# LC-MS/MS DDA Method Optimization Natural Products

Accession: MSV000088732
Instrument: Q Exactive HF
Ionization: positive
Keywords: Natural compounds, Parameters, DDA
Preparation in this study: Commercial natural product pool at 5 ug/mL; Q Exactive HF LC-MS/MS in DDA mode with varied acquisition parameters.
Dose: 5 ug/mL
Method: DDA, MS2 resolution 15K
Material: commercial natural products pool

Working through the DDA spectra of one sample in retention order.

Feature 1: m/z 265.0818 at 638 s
136.0394  52.0 <C7H6NO2+>
146.0236  4.3
154.0501  5.2 <C7H8NO3+>
164.0344  9.2 <C8H6NO3+>
191.0816  15.2 <C10H11N2O2+ (C2H2O3 lost)>
237.0871  100.0 <C11H13N2O4+ (CO lost)>
265.0817  9.6 <precursor>
What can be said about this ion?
Ion formula C12H13N2O5+; adduct and structure open.
Ranked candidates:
  CC1OC(=O)C1NC(=O)c1cccc(NC=O)c1O as [M+H]+ (in silico): 0.07
  Streptomyceamide B, CC1OC(=O)c2cccc(NC=O)c2OC(=O)C1N as [M+H]+: 0.07
  N-(3-formamido-2-hydroxybenzoyl)-l-threonine, CC(O)C(NC(=O)c1cccc(NC=O)c1O)C(=O)O as [M+H-H2O]+: 0.06
  CC1OC(c2cccc(NC=O)c2O)=NC1C(=O)O as [M+H]+ (in silico): 0.06
  not listed: 0.74

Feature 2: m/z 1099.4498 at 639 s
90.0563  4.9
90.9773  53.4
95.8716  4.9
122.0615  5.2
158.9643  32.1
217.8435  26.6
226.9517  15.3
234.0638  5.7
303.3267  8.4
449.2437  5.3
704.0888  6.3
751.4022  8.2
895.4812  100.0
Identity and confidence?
Unassigned.

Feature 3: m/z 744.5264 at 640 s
64.9779  9.7
74.0970  28.1
81.0704  7.3 <C6H9+>
93.0702  11.5 <C7H9+>
107.0859  34.4 <C8H11+>
109.1016  14.2 <C8H13+>
111.0808  7.3 <C7H11O+>
121.1011  7.7 <C9H13+>
123.0807  16.4 <C8H11O+>
125.0964  100.0 <C8H13O+>
127.1120  9.8 <C8H15O+>
133.1008  8.1 <C10H13+>
137.0963  29.7 <C9H13O+>
139.0754  8.0 <C8H11O2+>
139.1118  18.0 <C9H15O+>
143.1068  14.6 <C8H15O2+>
149.0964  52.1 <C10H13O+>
155.1066  15.7 <C9H15O2+>
167.1066  24.9 <C10H15O2+>
179.1435  15.7 <C12H19O+>
200.9522  14.2 <C2HO11+>
261.1847  36.8 <C17H25O2+>
263.1631  8.5
279.1957  75.1 <C17H27O3+>
385.2738  12.6 <C25H37O3+>
403.2844  32.0 <C25H39O4+>
421.2942  28.8 <C25H41O5+>
617.4010  14.6
Identity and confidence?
Ion formula C40H74NO11+; adduct and structure open.
